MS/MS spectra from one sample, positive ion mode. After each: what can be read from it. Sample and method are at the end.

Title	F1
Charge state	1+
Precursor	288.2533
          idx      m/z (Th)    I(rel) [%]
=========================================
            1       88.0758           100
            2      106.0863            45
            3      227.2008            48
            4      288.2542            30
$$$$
[M+H]+, C16H33NO3, CCCCCCCCCCCC(=O)N(CCO)CCO, Lauryl diethanolamide [level 2] The spectrum does not place double bonds or branches. Eluted at 550 s.
Peak assignments: 88.0758 C4H10NO+; 106.0863 C4H12NO2+ (C12H22O lost); 227.2008 C14H27O2+ (C2H7NO lost); 288.2542 C16H34NO3+ precursor

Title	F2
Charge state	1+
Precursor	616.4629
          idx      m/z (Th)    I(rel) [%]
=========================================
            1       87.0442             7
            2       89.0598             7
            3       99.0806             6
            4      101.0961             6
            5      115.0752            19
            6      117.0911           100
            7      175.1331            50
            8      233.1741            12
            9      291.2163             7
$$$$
PPG (10), CC(O)COC(C)COC(C)COC(C)COC(C)COC(C)COC(C)COC(C)COC(C)COC(C)CO or a close isomer (C30H62O11, [M+NH4]+). Eluted at 552 s.
Peak assignments: 87.0442 C4H7O2+; 89.0598 C4H9O2+; 99.0806 C6H11O+; 101.0961 C6H13O+; 115.0752 C6H11O2+; 117.0911 C6H13O2+; 175.1331 C9H19O3+; 233.1741 C12H25O4+; 291.2163 C15H31O5+
Candidates for C30H62O11 [M+NH4]+, with the chance of each: 0.48 PPG (10), CC(O)COC(C)COC(C)COC(C)COC(C)COC(C)COC(C)COC(C)COC(C)COC(C)CO; 0.10 CC(O)COC(C)COC(C)COC(C)COC(C)COCC(C)OCC(C)OCC(C)OCC(C)OCC(C)O; 0.42 something else

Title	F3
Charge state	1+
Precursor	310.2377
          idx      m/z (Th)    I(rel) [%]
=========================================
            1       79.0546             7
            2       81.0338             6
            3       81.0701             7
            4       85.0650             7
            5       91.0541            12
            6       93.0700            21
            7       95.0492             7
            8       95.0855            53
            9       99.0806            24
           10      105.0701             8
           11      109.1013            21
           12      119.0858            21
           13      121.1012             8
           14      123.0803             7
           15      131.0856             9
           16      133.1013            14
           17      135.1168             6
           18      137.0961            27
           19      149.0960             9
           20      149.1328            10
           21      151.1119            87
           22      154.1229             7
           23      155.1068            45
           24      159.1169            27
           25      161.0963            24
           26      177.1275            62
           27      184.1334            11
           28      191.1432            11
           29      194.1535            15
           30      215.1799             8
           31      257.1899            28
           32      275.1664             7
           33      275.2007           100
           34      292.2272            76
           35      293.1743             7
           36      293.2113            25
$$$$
Ion formula C18H32NO3+; adduct and structure open. Eluted at 552 s.
Peak assignments: 79.0546 C6H7+; 81.0338 C5H5O+; 81.0701 C6H9+; 85.0650 C5H9O+; 91.0541 C7H7+; 93.0700 C7H9+; 95.0492 C6H7O+; 95.0855 C7H11+; 99.0806 C6H11O+; 105.0701 C8H9+; 109.1013 C8H13+; 119.0858 C9H11+ (C9H21NO3 lost); 121.1012 C9H13+ (C9H19NO3 lost); 123.0803 C8H11O+ (C10H21NO2 lost); 131.0856 C10H11+ (C8H21NO3 lost); 133.1013 C10H13+ (C8H19NO3 lost); 135.1168 C10H15+ (C8H17NO3 lost); 137.0961 C9H13O+ (C9H19NO2 lost); 149.0960 C10H13O+ (C8H19NO2 lost); 149.1328 C11H17+ (C7H15NO3 lost); 151.1119 C10H15O+ (C8H17NO2 lost); 154.1229 C9H16NO+ (C9H16O2 lost); 155.1068 C9H15O2+ (C9H17NO lost); 159.1169 C12H15+ (C6H17NO3 lost); 161.0963 C11H13O+ (C7H19NO2 lost); 177.1275 C12H17O+ (C6H15NO2 lost); 184.1334 C10H18NO2+ (C8H14O lost); 191.1432 C13H19O+ (C5H13NO2 lost); 194.1535 C12H20NO+ (C6H12O2 lost); 215.1799 C16H23+ (C2H9NO3 lost); 257.1899 C18H25O+ (2 H2O + NH3 lost); 275.2007 C18H27O2+ (H2O + NH3 lost); 292.2272 C18H30NO2+ (H2O lost); 293.2113 C18H29O3+ (NH3 lost)

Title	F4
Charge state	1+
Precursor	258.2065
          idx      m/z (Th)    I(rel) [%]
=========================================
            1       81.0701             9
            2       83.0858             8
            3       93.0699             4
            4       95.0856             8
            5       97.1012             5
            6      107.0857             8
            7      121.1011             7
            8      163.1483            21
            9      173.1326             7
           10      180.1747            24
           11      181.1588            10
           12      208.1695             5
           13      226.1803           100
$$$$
Ion formula C14H28NO3+; adduct and structure open. Likely class: Fatty Acyls. Eluted at 554 s.
Peak assignments: 81.0701 C6H9+ (C8H19NO3 lost); 83.0858 C6H11+ (C8H17NO3 lost); 93.0699 C7H9+ (C7H19NO3 lost); 95.0856 C7H11+ (C7H17NO3 lost); 97.1012 C7H13+ (C7H15NO3 lost); 107.0857 C8H11+ (C6H17NO3 lost); 121.1011 C9H13+ (C5H15NO3 lost); 163.1483 C12H19+ (C2H9NO3 lost); 173.1326 C13H17+ (CH11NO3 lost); 180.1747 C12H22N+ (C2H6O3 lost); 181.1588 C12H21O+ (C2H7NO2 lost); 208.1695 C13H22NO+ (CH6O2 lost); 226.1803 C13H24NO2+ (CH4O lost)

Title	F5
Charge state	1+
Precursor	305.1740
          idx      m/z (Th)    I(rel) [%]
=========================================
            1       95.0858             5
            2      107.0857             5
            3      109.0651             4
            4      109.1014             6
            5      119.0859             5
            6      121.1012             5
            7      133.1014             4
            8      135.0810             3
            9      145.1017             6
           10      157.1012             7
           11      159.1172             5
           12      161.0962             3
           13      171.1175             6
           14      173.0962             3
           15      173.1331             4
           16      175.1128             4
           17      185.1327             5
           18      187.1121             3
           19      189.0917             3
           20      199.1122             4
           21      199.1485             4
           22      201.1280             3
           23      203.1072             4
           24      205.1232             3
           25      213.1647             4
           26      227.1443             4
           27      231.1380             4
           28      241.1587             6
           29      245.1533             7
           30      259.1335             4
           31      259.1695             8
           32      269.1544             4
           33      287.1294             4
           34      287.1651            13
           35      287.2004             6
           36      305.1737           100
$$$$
Ion formula C18H25O4+; adduct and structure open. Eluted at 555 s.
Peak assignments: 95.0858 C7H11+; 107.0857 C8H11+ (C10H14O4 lost); 109.0651 C7H9O+ (C11H16O3 lost); 109.1014 C8H13+ (C10H12O4 lost); 119.0859 C9H11+ (C9H14O4 lost); 121.1012 C9H13+ (C9H12O4 lost); 133.1014 C10H13+ (C8H12O4 lost); 135.0810 C9H11O+ (C9H14O3 lost); 145.1017 C11H13+ (C7H12O4 lost); 157.1012 C12H13+ (C6H12O4 lost); 159.1172 C12H15+ (C6H10O4 lost); 161.0962 C11H13O+ (C7H12O3 lost); 171.1175 C13H15+ (C5H10O4 lost); 173.0962 C12H13O+ (C6H12O3 lost); 173.1331 C13H17+ (C5H8O4 lost); 175.1128 C12H15O+ (C6H10O3 lost); 185.1327 C14H17+ (C4H8O4 lost); 187.1121 C13H15O+ (C5H10O3 lost); 189.0917 C12H13O2+ (C6H12O2 lost); 199.1122 C14H15O+ (C4H10O3 lost); 199.1485 C15H19+ (C3H6O4 lost); 201.1280 C14H17O+ (C4H8O3 lost); 203.1072 C13H15O2+ (C5H10O2 lost); 205.1232 C13H17O2+ (C5H8O2 lost); 213.1647 C16H21+ (C2H4O4 lost); 231.1380 C15H19O2+ (C3H6O2 lost); 241.1587 C17H21O+ (CH2O2 + H2O lost); 245.1533 C16H21O2+ (C2H4O2 lost); 259.1335 C16H19O3+ (C2H6O lost); 259.1695 C17H23O2+ (CH2O2 lost); 269.1544 C18H21O2+ (2 H2O lost); 287.1651 C18H23O3+ (H2O lost); 305.1737 C18H25O4+ precursor

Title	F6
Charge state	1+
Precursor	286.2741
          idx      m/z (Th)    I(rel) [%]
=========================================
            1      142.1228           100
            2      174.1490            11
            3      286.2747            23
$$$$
Likely formula C17H35NO2 ([M+H]+, ion C17H36NO2+). Eluted at 556 s.
Peak assignments: 142.1228 C8H16NO+ (C9H20O lost); 174.1490 C9H20NO2+ (C8H16 lost); 286.2747 C17H36NO2+ precursor

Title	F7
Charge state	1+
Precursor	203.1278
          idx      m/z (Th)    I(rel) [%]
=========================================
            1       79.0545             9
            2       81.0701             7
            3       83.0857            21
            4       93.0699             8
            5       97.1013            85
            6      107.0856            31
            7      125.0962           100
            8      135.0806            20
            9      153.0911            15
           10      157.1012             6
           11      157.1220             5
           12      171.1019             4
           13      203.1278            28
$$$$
Ion formula C10H19O4+; adduct and structure open. Possibly formed in the source. Eluted at 557 s.
Peak assignments: 79.0545 C6H7+ (C4H12O4 lost); 81.0701 C6H9+ (C4H10O4 lost); 83.0857 C6H11+ (C4H8O4 lost); 93.0699 C7H9+ (C3H10O4 lost); 97.1013 C7H13+ (C3H6O4 lost); 107.0856 C8H11+ (C2H8O4 lost); 125.0962 C8H13O+ (C2H6O3 lost); 135.0806 C9H11O+ (CH8O3 lost); 153.0911 C9H13O2+ (CH6O2 lost); 157.1220 C9H17O2+ (CH2O2 lost); 171.1019 C9H15O3+ (CH4O lost); 203.1278 C10H19O4+ precursor

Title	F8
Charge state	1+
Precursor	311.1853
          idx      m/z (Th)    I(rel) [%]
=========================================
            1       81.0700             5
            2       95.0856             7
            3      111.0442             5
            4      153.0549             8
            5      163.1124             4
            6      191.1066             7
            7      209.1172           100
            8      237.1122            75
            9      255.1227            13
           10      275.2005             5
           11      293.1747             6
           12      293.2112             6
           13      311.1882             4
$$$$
Tentative composition C17H27O5+. Eluted at 559 s.
Peak assignments: 81.0700 C6H9+; 95.0856 C7H11+; 111.0442 C6H7O2+; 153.0549 C8H9O3+ (C9H18O2 lost); 163.1124 C11H15O+ (C6H12O4 lost); 191.1066 C12H15O2+ (C5H12O3 lost); 209.1172 C12H17O3+ (C5H10O2 lost); 237.1122 C13H17O4+ (C4H10O lost); 255.1227 C13H19O5+ (C4H8 lost); 293.1747 C17H25O4+ (H2O lost); 311.1882 C17H27O5+ precursor

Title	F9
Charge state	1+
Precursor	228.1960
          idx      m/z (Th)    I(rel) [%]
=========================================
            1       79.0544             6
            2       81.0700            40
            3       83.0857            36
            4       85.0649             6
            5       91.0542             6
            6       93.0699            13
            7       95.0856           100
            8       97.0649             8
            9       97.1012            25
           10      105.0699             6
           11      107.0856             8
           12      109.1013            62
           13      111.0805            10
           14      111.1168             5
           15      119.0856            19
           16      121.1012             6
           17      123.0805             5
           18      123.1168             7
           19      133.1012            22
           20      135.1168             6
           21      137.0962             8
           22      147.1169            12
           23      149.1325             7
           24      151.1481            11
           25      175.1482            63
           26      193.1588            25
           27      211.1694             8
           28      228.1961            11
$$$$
Ion formula C13H26NO2+; adduct and structure open. Eluted at 561 s.
Peak assignments: 79.0544 C6H7+ (C7H19NO2 lost); 81.0700 C6H9+ (C7H17NO2 lost); 83.0857 C6H11+ (C7H15NO2 lost); 85.0649 C5H9O+ (C8H17NO lost); 91.0542 C7H7+ (C6H19NO2 lost); 93.0699 C7H9+ (C6H17NO2 lost); 95.0856 C7H11+ (C6H15NO2 lost); 97.0649 C6H9O+ (C7H17NO lost); 97.1012 C7H13+ (C6H13NO2 lost); 105.0699 C8H9+ (C5H17NO2 lost); 107.0856 C8H11+ (C5H15NO2 lost); 109.1013 C8H13+ (C5H13NO2 lost); 111.0805 C7H11O+ (C6H15NO lost); 111.1168 C8H15+ (C5H11NO2 lost); 119.0856 C9H11+ (C4H15NO2 lost); 121.1012 C9H13+ (C4H13NO2 lost); 123.0805 C8H11O+ (C5H15NO lost); 123.1168 C9H15+ (C4H11NO2 lost); 133.1012 C10H13+ (C3H13NO2 lost); 135.1168 C10H15+ (C3H11NO2 lost); 147.1169 C11H15+ (C2H11NO2 lost); 149.1325 C11H17+ (C2H9NO2 lost); 151.1481 C11H19+ (C2H7NO2 lost); 175.1482 C13H19+ (2 H2O + NH3 lost); 193.1588 C13H21O+ (H2O + NH3 lost); 211.1694 C13H23O2+ (NH3 lost); 228.1961 C13H26NO2+ precursor

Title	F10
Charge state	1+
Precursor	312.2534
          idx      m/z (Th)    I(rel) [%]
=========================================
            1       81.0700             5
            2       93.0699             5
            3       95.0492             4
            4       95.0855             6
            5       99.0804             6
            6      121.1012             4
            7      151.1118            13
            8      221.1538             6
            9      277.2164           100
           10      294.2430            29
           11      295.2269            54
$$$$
Ion formula C18H34NO3+; adduct and structure open. Eluted at 568 s.
Peak assignments: 81.0700 C6H9+; 93.0699 C7H9+; 95.0492 C6H7O+; 95.0855 C7H11+; 99.0804 C6H11O+; 121.1012 C9H13+ (C9H21NO3 lost); 151.1118 C10H15O+ (C8H19NO2 lost); 277.2164 C18H29O2+ (H2O + NH3 lost); 294.2430 C18H32NO2+ (H2O lost); 295.2269 C18H31O3+ (NH3 lost)

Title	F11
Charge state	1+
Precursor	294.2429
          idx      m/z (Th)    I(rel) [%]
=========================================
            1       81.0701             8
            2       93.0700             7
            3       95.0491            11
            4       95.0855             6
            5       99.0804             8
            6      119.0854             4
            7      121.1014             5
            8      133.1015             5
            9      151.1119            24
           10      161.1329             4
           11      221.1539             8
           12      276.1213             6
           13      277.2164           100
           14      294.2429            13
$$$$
Ion formula C18H32NO2+; adduct and structure open. Eluted at 569 s.
Peak assignments: 81.0701 C6H9+; 93.0700 C7H9+; 95.0491 C6H7O+ (C12H25NO lost); 95.0855 C7H11+ (C11H21NO2 lost); 99.0804 C6H11O+ (C12H21NO lost); 119.0854 C9H11+ (C9H21NO2 lost); 121.1014 C9H13+ (C9H19NO2 lost); 133.1015 C10H13+ (C8H19NO2 lost); 151.1119 C10H15O+ (C8H17NO lost); 161.1329 C12H17+ (C6H15NO2 lost); 221.1539 C14H21O2+ (C4H11N lost); 277.2164 C18H29O2+ (NH3 lost); 294.2429 C18H32NO2+ precursor

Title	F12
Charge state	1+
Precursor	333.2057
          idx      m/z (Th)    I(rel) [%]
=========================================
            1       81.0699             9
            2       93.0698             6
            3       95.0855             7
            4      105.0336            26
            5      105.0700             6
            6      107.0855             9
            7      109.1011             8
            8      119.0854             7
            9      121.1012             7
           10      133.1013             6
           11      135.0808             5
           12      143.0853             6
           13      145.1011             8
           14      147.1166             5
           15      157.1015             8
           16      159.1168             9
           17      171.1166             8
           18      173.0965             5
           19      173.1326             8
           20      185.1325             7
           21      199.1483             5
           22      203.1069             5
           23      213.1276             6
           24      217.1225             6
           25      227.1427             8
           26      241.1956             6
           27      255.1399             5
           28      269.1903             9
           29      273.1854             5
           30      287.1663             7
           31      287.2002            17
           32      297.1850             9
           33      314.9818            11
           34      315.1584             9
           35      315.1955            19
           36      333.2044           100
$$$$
Ion formula C20H29O4+; adduct and structure open. Eluted at 571 s.
Peak assignments: 81.0699 C6H9+; 93.0698 C7H9+; 95.0855 C7H11+; 105.0336 C7H5O+; 105.0700 C8H9+; 107.0855 C8H11+; 109.1011 C8H13+; 119.0854 C9H11+; 121.1012 C9H13+; 133.1013 C10H13+; 135.0808 C9H11O+ (C11H18O3 lost); 143.0853 C11H11+ (C9H18O4 lost); 145.1011 C11H13+ (C9H16O4 lost); 147.1166 C11H15+ (C9H14O4 lost); 157.1015 C12H13+ (C8H16O4 lost); 159.1168 C12H15+ (C8H14O4 lost); 171.1166 C13H15+ (C7H14O4 lost); 173.0965 C12H13O+ (C8H16O3 lost); 173.1326 C13H17+ (C7H12O4 lost); 185.1325 C14H17+ (C6H12O4 lost); 199.1483 C15H19+ (C5H10O4 lost); 203.1069 C13H15O2+ (C7H14O2 lost); 213.1276 C15H17O+ (C5H12O3 lost); 217.1225 C14H17O2+ (C6H12O2 lost); 227.1427 C16H19O+ (C4H10O3 lost); 241.1956 C18H25+ (C2H4O4 lost); 269.1903 C19H25O+ (CH2O2 + H2O lost); 273.1854 C18H25O2+ (C2H4O2 lost); 287.2002 C19H27O2+ (CH2O2 lost); 297.1850 C20H25O2+ (2 H2O lost); 315.1955 C20H27O3+ (H2O lost); 333.2044 C20H29O4+ precursor

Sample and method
Source given for the study: environmental samples
MS platform: Q Exactive
Study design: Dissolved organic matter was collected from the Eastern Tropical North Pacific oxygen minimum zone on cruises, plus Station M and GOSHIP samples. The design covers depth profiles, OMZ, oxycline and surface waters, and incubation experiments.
Extract: solid phase extraction (PPL), methanol
Material: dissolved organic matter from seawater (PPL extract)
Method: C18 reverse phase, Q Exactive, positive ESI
Project: Lab ETNP 2017 and 2018
Tags: DOM, marine metabolomes
